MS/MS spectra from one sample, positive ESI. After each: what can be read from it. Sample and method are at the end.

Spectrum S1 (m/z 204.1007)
204.103:16% (precursor), 202.117:9%, 172.076:23% (C11H10NO+ loss of CH4O), 162.054:10% (C9H8NO2+ loss of C3H6), 160.071:10%, 159.068:100%, 158.060:12% (C10H8NO+ loss of C2H6O), 145.052:9%, 130.063:11%, 116.051:6% (C8H6N+ loss of C4H8O2)
Assignment: Ion C12H14NO2+, likely [M+H]+ of C12H13NO2; structure open. Class: Quinolines and derivatives. (p = 0.91). Retention 2.8 min.
Structure candidates for C12H13NO2 [M+H]+, most likely first: 1-hydroxy-2-propylquinolin-4-one, CCCc1cc(=O)c2ccccc2n1O, p=0.11 | none of these, p=0.89

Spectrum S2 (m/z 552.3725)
324.236:10%, 306.225:7%, 230.153:15%, 229.153:100% (C11H21N2O3+), 212.144:12% (C15H18N+), 211.144:41% (C11H19N2O2+), 184.151:6%, 183.150:27% (C10H19N2O+), 86.095:6% (C5H12N+), 70.065:8% (C4H8N+)
Assignment: Ion C28H50N5O6+, likely [M+H]+ of C28H49N5O6; structure open. (p = 0.92). Retention 3.1 min.
Structure candidates for C28H49N5O6 [M+H]+, most likely first: CC(C)CC(N)C(=O)N1CCCC1C(=O)NC(CC(C)C)C(=O)N1CCCC1C(=O)NC(CC(C)C)C(=O)O, p=0.17 | CCC(C)C(N)C(=O)N1CCCC1C(=O)NC(C(=O)N1CCCC1C(=O)NC(C(=O)O)C(C)CC)C(C)CC (in silico), p=0.16 | none of these, p=0.67

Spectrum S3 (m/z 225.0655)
225.065:10% (precursor), 208.058:6%, 207.054:40% (C13H7N2O+ loss of H2O), 197.071:5% (C12H9N2O+ loss of CO), 180.061:10%, 179.060:100% (C12H7N2+ loss of CH2O2), 171.055:4% (C10H7N2O+ loss of C3H2O), 170.061:4% (C11H8NO+ loss of C2HNO), 153.044:4%, 152.047:9%
Assignment: Best structure, with high confidence: phenazine-1-carboxylic acid, O=C(O)c1cccc2nc3ccccc3nc12 (C13H8N2O2, [M+H]+). Class: Diazanaphthalenes. (p = 0.96). Retention 3.4 min.
Structure candidates for C13H8N2O2 [M+H]+, most likely first: phenazine-1-carboxylic acid, O=C(O)c1cccc2nc3ccccc3nc12, p=0.96 | none of these, p=0.04

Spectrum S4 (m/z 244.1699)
244.170:100% (precursor), 242.152:2%, 202.082:1%, 184.077:2%, 173.079:4%, 172.075:17% (C11H10NO+ loss of C5H12), 160.072:8%, 159.067:60%, 158.058:3% (C10H8NO+ loss of C6H14), 145.049:2%
Assignment: Best structure, with high confidence: HHQ, CCCCCCCc1cc(=O)c2ccccc2[nH]1 (C16H21NO, [M+H]+). Class: Quinolines and derivatives. (p = 0.99). Retention 4.0 min.
Structure candidates for C16H21NO [M+H]+, most likely first: HHQ, CCCCCCCc1cc(=O)c2ccccc2[nH]1, p=0.99 | none of these, p=0.01

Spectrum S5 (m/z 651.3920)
293.119:6% (C19H17O3+), 257.103:11% (C12H17O6+), 239.089:9% (C12H15O5+), 189.148:7% (C10H21O3+), 172.138:7%, 171.137:100% (C10H19O2+), 154.129:9%, 153.125:87%, 135.119:17%, 97.061:5%
Assignment: Ion formula C32H59O13+; adduct and structure open. Class: Fatty Acyls. (p = 1.00). Retention 4.9 min.

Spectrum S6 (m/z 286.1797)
286.180:100% (precursor), 202.084:6% (C12H12NO2+ loss of C6H12), 189.080:6%, 188.070:14% (C11H10NO2+ loss of C7H14), 186.055:63% (C11H8NO2+), 176.066:12%, 175.061:59%, 174.053:7% (C10H8NO2+), 147.068:6%, 146.058:9% (C9H8NO+)
Assignment: Ion C18H24NO2+, likely [M+H]+ of C18H23NO2; structure open. Class: Quinolines and derivatives. (p = 0.94). Retention 5.1 min.
Structure candidates for C18H23NO2 [M+H]+, most likely first: 1-hydroxy-2-(non-1-en-1-yl)quinolin-4-one, CCCCCCCC=Cc1cc(=O)c2ccccc2n1O, p=0.30 | CCCCCCCC=Cc1[nH]c2ccccc2c(=O)c1O (in silico), p=0.12 | none of these, p=0.58

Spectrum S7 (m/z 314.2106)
314.211:100% (precursor), 312.230:39%, 198.092:20% (C13H12NO+), 186.084:10%, 184.073:11%, 175.062:35%, 174.056:11% (C10H8NO2+), 172.074:21%, 162.055:20% (C9H8NO2+), 159.067:66%
Assignment: Ion C20H28NO2+, likely [M+H]+ of C20H27NO2; structure open. Class: Quinolines and derivatives. (p = 0.93). Retention 5.1 min.
Structure candidates for C20H27NO2 [M+H]+, most likely first: 1-hydroxy-2-[(Z)-undec-4-enyl]quinolin-4-one, CCCCCCC=CCCCc1cc(=O)c2ccccc2n1O, p=0.30 | none of these, p=0.70

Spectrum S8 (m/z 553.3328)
553.334:100% (precursor), 410.293:6%, 409.288:25% (C22H42NaO5+), 408.278:12%, 407.274:65% (C22H40NaO5+), 358.188:16%, 357.186:59% (C16H30NaO7+), 212.133:5%, 211.129:66% (C10H20NaO3+), 169.047:8% (C6H10NaO4+)
Assignment: Ion C28H50NaO9+, likely [M+Na]+ of C28H50O9; structure open. Class: Fatty Acyls. (p = 0.96). Retention 5.6 min.
Structure candidates for C28H50O9 [M+Na]+, most likely first: CCCCCCC=CCC(CC(=O)OC(CCCCCCC)CC(=O)O)OC1OC(C)C(O)C(O)C1O, p=0.12 | CCCCCCCC=CC(CC(=O)O)OC(=O)CC(CCCCCCC)OC1OC(C)C(O)C(O)C1O (in silico), p=0.11 | none of these, p=0.77

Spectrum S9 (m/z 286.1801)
286.180:100% (precursor), 202.087:9% (C12H12NO2+ loss of C6H12), 200.070:15% (C12H10NO2+ loss of C6H14), 189.076:7%, 188.067:35%, 186.053:76% (C11H8NO2+), 175.062:45%, 172.073:8%, 147.065:7%, 146.059:12% (C9H8NO+)
Assignment: Ion C18H24NO2+, likely [M+H]+ of C18H23NO2; structure open. Class: Quinolines and derivatives. (p = 0.92). Retention 5.7 min.
Structure candidates for C18H23NO2 [M+H]+, most likely first: 1-hydroxy-2-(non-1-en-1-yl)quinolin-4-one, CCCCCCCC=Cc1cc(=O)c2ccccc2n1O, p=0.31 | CCCCCCCC=Cc1[nH]c2ccccc2c(=O)c1O (in silico), p=0.12 | none of these, p=0.57

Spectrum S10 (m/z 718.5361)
579.531:18%, 578.515:29%, 577.513:100%, 308.287:13%, 265.253:12% (C18H33O+), 239.243:9%, 155.010:10% (C3H8O5P+), 109.099:28%, 97.098:12%, 95.087:11% (C7H11+)
Assignment: Ion formula C39H77NO8P+; adduct and structure open. Class: Glycerophospholipids. (p = 0.99). Retention 6.1 min.

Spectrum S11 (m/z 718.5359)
579.525:14%, 578.526:33% (C33H73NO4P+), 577.517:100% (C37H69O4+), 575.505:12% (C37H67O4+), 309.298:6%, 282.278:8% (C18H36NO+), 239.235:6% (C16H31O+), 155.010:6% (C3H8O5P+), 151.146:7%, 109.102:6% (C8H13+)
Assignment: Ion C39H77NO8P+, likely [M+H]+ of C39H76NO8P; structure open. Class: Glycerophospholipids. (p = 0.94). Retention 6.5 min.

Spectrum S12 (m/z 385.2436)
385.243:48% (precursor), 275.113:7%, 274.121:13%, 273.119:100% (C11H21N4S2+), 231.093:3%, 162.984:3%, 162.000:4%, 160.995:71%, 118.974:6% (C2H3N2S2+), 102.011:14%
Assignment: Ion C19H37N4S2+, likely [M+H]+ of C19H36N4S2; structure open. (p = 0.98). Retention 7.3 min.
Structure candidates for C19H36N4S2 [M+H]+, most likely first: 4,6-bis(octylsulfanyl)-1,3,5-triazin-2-amine, CCCCCCCCSc1nc(N)nc(SCCCCCCCC)n1, p=0.37 | 6-(dioctylamino)-1H-1,3,5-triazine-2,4-dithione, CCCCCCCCN(CCCCCCCC)c1nc(=S)[nH]c(=S)[nH]1, p=0.11 | 6-[bis(2-ethylhexyl)amino]-1H-1,3,5-triazine-2,4-dithione, CCCCC(CC)CN(CC(CC)CCCC)c1nc(=S)[nH]c(=S)[nH]1, p=0.08 | CCCCC(CC)CSc1nc(N)nc(SCC(CC)CCCC)n1 (in silico), p=0.06 | none of these, p=0.38

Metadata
Organism: Pseudomonas aeruginosa
MS platform: microTOF LC
Sample: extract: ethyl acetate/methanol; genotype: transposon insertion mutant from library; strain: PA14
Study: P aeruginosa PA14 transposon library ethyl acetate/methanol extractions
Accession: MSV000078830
